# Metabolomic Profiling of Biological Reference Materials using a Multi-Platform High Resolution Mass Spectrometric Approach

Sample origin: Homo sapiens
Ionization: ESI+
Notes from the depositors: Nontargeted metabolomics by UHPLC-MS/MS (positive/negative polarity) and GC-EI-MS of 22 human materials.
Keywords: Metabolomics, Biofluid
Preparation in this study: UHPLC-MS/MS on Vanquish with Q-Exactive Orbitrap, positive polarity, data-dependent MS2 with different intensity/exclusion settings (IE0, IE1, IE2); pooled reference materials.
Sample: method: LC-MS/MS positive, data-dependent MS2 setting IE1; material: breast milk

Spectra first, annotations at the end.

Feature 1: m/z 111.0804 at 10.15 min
{"peak_list": {"53.0388": 4, "55.0182": [16, "C3H3O+ (loss of C4H8)"], "55.0545": [100, "C4H7+ (loss of C3H4O)"], "56.9650": 5, "65.0387": 4, "67.0544": [7, "C5H7+ (loss of C2H4O)"], "67.9722": 3, "69.0337": [5, "C4H5O+ (loss of C3H6)"], "69.0699": [18, "C5H9+ (loss of C2H2O)"], "70.0653": 5, "77.0127": 7, "81.0696": 3, "83.0491": [15, "C5H7O+ (loss of C2H4)"], "83.0600": 7, "83.0855": [21, "C6H11+ (loss of CO)"], "86.0181": 5, "88.0042": 35, "91.0539": 4, "93.0700": [17, "C7H9+ (loss of H2O)"], "97.0096": 45, "106.0149": 7, "111.0803": [92, "C7H11O+ precursor"]}}
Feature 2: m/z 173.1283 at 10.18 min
{"peak_list": {"57.0336": 1, "61.0398": 8, "69.0699": [2, "C5H9+"], "86.0964": [30, "C5H12N+ (loss of C3H5NO2)"], "95.0854": [2, "C7H11+ (loss of CH6N2O2)"], "112.0756": 1, "112.1119": [2, "C7H14N+ (loss of CH3NO2)"], "113.0956": 1, "114.0910": 1, "122.0191": 2, "129.1022": [13, "C6H13N2O+ (loss of C2H4O)"], "150.0142": 4, "155.1177": [26, "C8H15N2O+ (loss of H2O)"], "173.1284": [100, "C8H17N2O2+ precursor"]}}
Feature 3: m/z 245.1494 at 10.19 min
{"peak_list": {"61.0398": 14, "69.0699": [3, "C5H9+"], "70.0289": [4, "C3H4NO+"], "70.0650": [3, "C4H8N+"], "71.0128": [4, "C3H3O2+"], "72.0447": [3, "C3H6NO+"], "84.0444": [12, "C4H6NO+"], "85.0397": [7, "C3H5N2O+"], "89.0345": [3, "C2H5N2O2+"], "92.0793": 9, "95.0855": [6, "C7H11+"], "100.0394": [4, "C4H6NO2+"], "113.0338": [6, "C4H5N2O2+"], "113.0962": [3, "C7H13O+"], "127.0500": [5, "C5H7N2O2+"], "188.0279": 4, "245.1495": [100, "C11H21N2O4+ precursor"]}}
Feature 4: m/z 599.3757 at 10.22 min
{"peak_list": {"64.0455": 1, "70.0651": [25, "C4H8N+"], "72.0808": [6, "C4H10N+"], "86.0964": 3, "104.0251": 1, "116.0708": 2, "136.0751": 2, "168.1676": 1, "183.1493": [19, "C10H19N2O+"], "187.1443": [13, "C9H19N2O2+"], "189.1228": [6, "C8H17N2O3+"], "197.1298": 2, "211.1441": [33, "C11H19N2O2+"], "215.1181": 2, "215.1390": [32, "C10H19N2O3+"], "269.1204": 1, "269.1857": 1, "286.1290": 2, "286.1759": [100, "C13H24N3O4+"], "314.2065": [6, "C15H28N3O4+"], "385.2440": [5, "C18H33N4O5+"], "505.1826": 2, "518.7537": 1}}
Feature 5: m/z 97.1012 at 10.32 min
{"peak_list": {"53.0389": 3, "55.0181": 4, "55.0545": [100, "C4H7+ (loss of C3H6)"], "55.9347": 14, "56.0497": 5, "56.0581": 2, "56.9651": 7, "69.0336": 16, "69.0451": 2, "69.0699": [9, "C5H9+ (loss of C2H4)"], "71.0126": 2, "72.9370": 2, "73.8824": 2, "79.0543": 3, "97.1009": [3, "C7H13+ precursor"]}}
Feature 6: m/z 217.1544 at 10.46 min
{"peak_list": {"55.0544": [3, "C4H7+"], "60.0446": [17, "C2H6NO+"], "61.0399": 6, "71.0856": [14, "C5H11+"], "74.0601": [8, "C3H8NO+"], "81.0697": [1, "C6H9+"], "83.0495": [2, "C5H7O+"], "83.0855": [2, "C6H11+"], "85.0396": [36, "C3H5N2O+"], "87.0552": [30, "C3H7N2O+"], "89.0346": [3, "C2H5N2O2+"], "97.1012": [3, "C7H13+"], "99.0804": [18, "C6H11O+"], "103.0502": [6, "C3H7N2O2+"], "107.0853": [5, "C8H11+"], "112.0395": 2, "114.1276": [17, "C7H16N+"], "117.0657": 6, "124.1121": [4, "C8H14N+ (loss of C2H7NO3)"], "125.0961": [9, "C8H13O+ (loss of C2H8N2O2)"], "129.1274": 3, "139.1124": [2, "C9H15O+ (loss of CH6N2O2)"], "142.1226": [48, "C8H16NO+ (loss of C2H5NO2)"], "156.1382": [6, "C9H18NO+ (loss of CH3NO2)"], "157.1225": [15, "C9H17O2+ (loss of CH4N2O)"], "168.1017": [5, "C9H14NO2+ (loss of CH7NO)"], "185.1289": [5, "C9H17N2O2+ (loss of CH4O)"], "217.1546": [100, "C10H21N2O3+ precursor"]}}
Feature 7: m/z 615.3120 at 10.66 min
{"peak_list": {"70.0652": [47, "C4H8N+"], "86.0963": [9, "C5H12N+"], "104.0529": 7, "130.0650": [8, "C9H8N+"], "159.0917": [100, "C10H11N2+"], "170.0598": [5, "C11H8NO+"], "181.0966": [9, "C9H13N2O2+"], "187.0866": [6, "C11H11N2O+"], "199.1077": [14, "C9H15N2O3+"], "203.1391": [6, "C9H19N2O3+"], "209.0920": [11, "C10H13N2O3+"], "227.1026": [7, "C10H15N2O4+"], "230.1288": [15, "C13H16N3O+"], "241.0979": [6, "C14H13N2O2+"], "256.1449": [4, "C15H18N3O+"], "258.1236": [31, "C14H16N3O2+"], "263.1389": [39, "C14H19N2O3+"], "284.1387": [9, "C16H18N3O2+"], "328.1694": [5, "C23H22NO+"], "367.1748": [7, "C19H27O7+"], "372.1902": 8, "389.2190": [14, "C20H29N4O4+"], "395.1711": 87, "413.1822": [5, "C21H25N4O5+"], "438.2115": [5, "C22H32NO8+"], "466.2085": [23, "C24H28N5O5+"], "484.2179": [8, "C24H30N5O6+"], "615.3038": 7}}
Feature 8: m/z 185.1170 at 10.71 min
{"peak_list": {"53.9233": 5, "56.9105": 4, "57.0338": [8, "C3H5O+"], "57.0577": 5, "67.0545": [11, "C5H7+"], "69.0699": [12, "C5H9+"], "71.0492": [44, "C4H7O+"], "79.0542": [19, "C6H7+"], "81.0699": [17, "C6H9+"], "83.0492": [6, "C5H7O+"], "85.0286": [10, "C4H5O2+"], "86.0964": 6, "91.0546": [6, "C7H7+ (loss of C3H10O3)"], "93.0700": [23, "C7H9+ (loss of C3H8O3)"], "95.0857": [5, "C7H11+ (loss of C3H6O3)"], "97.0647": [8, "C6H9O+ (loss of C4H8O2)"], "97.1011": [7, "C7H13+ (loss of C3H4O3)"], "105.0697": [11, "C8H9+ (loss of C2H8O3)"], "107.0854": [24, "C8H11+ (loss of C2H6O3)"], "121.1012": [49, "C9H13+ (loss of CH2O2 + H2O)"], "125.0963": [34, "C8H13O+ (loss of C2H4O2)"], "126.0914": 18, "131.0855": [12, "C10H11+ (loss of 3 H2O)"], "139.1117": [100, "C9H15O+ (loss of CH2O2)"], "141.1383": 13, "149.0961": [34, "C10H13O+ (loss of 2 H2O)"], "167.1066": [17, "C10H15O2+ (loss of H2O)"], "185.1168": [54, "C10H17O3+ precursor"]}}
Feature 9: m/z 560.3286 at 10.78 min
{"peak_list": {"60.0446": 3, "83.0925": 2, "86.0964": [30, "C5H12N+"], "88.0396": 2, "92.0815": 4, "106.8480": 2, "132.1016": [4, "C6H14NO2+"], "173.1285": [36, "C8H17N2O2+"], "183.1128": 3, "201.1233": [100, "C9H17N2O3+"], "229.1181": [40, "C10H17N2O4+"], "245.1860": [13, "C12H25N2O3+"], "298.1394": [57, "C13H20N3O5+"], "316.1504": [30, "C13H22N3O6+"], "332.2172": [8, "C15H30N3O5+"], "383.2296": [6, "C18H31N4O5+"], "411.2236": [22, "C19H31N4O6+"], "429.2344": [4, "C19H33N4O7+"]}}
Feature 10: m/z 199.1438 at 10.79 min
{"peak_list": {"57.0366": 1, "72.0444": [4, "C3H6NO+"], "74.0964": [52, "C4H12N+"], "82.0648": [3, "C5H8N+"], "100.0756": [16, "C5H10NO+ (loss of C5H9NO)"], "117.1019": 1, "121.1014": 1, "139.1115": [4, "C9H15O+ (loss of CH4N2O)"], "156.1383": [16, "C9H18NO+ (loss of HNCO)"], "171.0872": 2, "193.1552": 1, "199.1440": [100, "C10H19N2O2+ precursor"]}}
Feature 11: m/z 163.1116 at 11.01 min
{"peak_list": {"55.0182": [2, "C3H3O+"], "67.0543": [5, "C5H7+ (loss of C6H8O)"], "69.0700": [2, "C5H9+ (loss of C6H6O)"], "74.9423": 1, "79.0542": [7, "C6H7+ (loss of C5H8O)"], "80.9454": 1, "81.0699": [6, "C6H9+ (loss of C5H6O)"], "83.0494": [2, "C5H7O+ (loss of C6H8)"], "85.8640": 1, "91.0543": [4, "C7H7+ (loss of C4H8O)"], "93.0700": [10, "C7H9+ (loss of C4H6O)"], "95.0491": [5, "C6H7O+ (loss of C5H8)"], "97.0648": [2, "C6H9O+ (loss of C5H6)"], "107.0492": [5, "C7H7O+ (loss of C4H8)"], "107.0856": [8, "C8H11+ (loss of C3H4O)"], "116.9662": 5, "117.0698": [4, "C9H9+ (loss of C2H6O)"], "119.0856": [8, "C9H11+ (loss of C2H4O)"], "121.0648": [4, "C8H9O+ (loss of C3H6)"], "121.1013": [9, "C9H13+ (loss of C2H2O)"], "121.9569": 2, "135.0809": [2, "C9H11O+ (loss of C2H4)"], "135.1169": [14, "C10H15+ (loss of CO)"], "139.9822": 14, "145.1013": [14, "C11H13+ (loss of H2O)"], "163.1117": [100, "C11H15O+ precursor"]}}
Feature 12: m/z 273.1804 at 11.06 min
{"peak_list": {"50.9894": 1, "92.0796": 4, "135.1163": 2, "137.9022": 2, "168.1381": [26, "C10H18NO+"], "186.1487": [5, "C10H20NO2+ (loss of C3H5NO2)"], "190.8509": 2, "192.8257": 2, "194.1541": [7, "C12H20NO+ (loss of CH5NO3)"], "212.1647": [4, "C12H22NO2+ (loss of CH3NO2)"], "237.1595": [100, "C13H21N2O2+ (loss of 2 H2O)"], "255.1429": 2, "255.1701": [41, "C13H23N2O3+ (loss of H2O)"], "273.1834": [8, "C13H25N2O4+ precursor"]}}

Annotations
1 (111.0804): The ion is C7H11O+.
Candidates for C7H12O2 [M+H-H2O]+, with the chance of each: 2-heptenoic acid, CCCCC=CC(=O)O, p=13%; 5-propyloxolan-2-one, CCCC1CCC(=O)O1, p=6%; something else, p=81%
2 (173.1283): C8H17N2O2+; most likely C8H16N2O2 as [M+H]+. No structure assigned.
3 (245.1494): The ion is C11H21N2O4+.
4 (599.3757): C28H51N6O8+; most likely C28H50N6O8 as [M+H]+. No structure assigned. Likely class: Polypeptides. (p = 0.95)
5 (97.1012): The ion is C7H13+. Possibly formed in the source. (p = 0.96)
6 (217.1544): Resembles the [M+NH4]+ spectrum of prima-1 (O=C1C2CCN(CC2)C1(CO)CO, m/z 203.1390); the precursor differs by +CH2. (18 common, 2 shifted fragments) Formula C10H17NO3, [M+NH4]+. Suggests one more CH2 (methylated form or homolog). The link is tentative.
7 (615.3120): C30H43N6O8+; most likely C30H42N6O8 as [M+H]+. No structure assigned. Likely class: Polypeptides.
8 (185.1170): The ion is C10H17O3+.
9 (560.3286): C25H46N5O9+; most likely C25H45N5O9 as [M+H]+. No structure assigned. Likely class: Carboxylic acids and derivatives. (p = 0.99)
10 (199.1438): The ion is C10H19N2O2+.
11 (163.1116): The ion is C11H15O+.
12 (273.1804): C13H25N2O4+; most likely C13H24N2O4 as [M+H]+. No structure assigned. Likely class: Fatty Acyls. (p = 0.87)
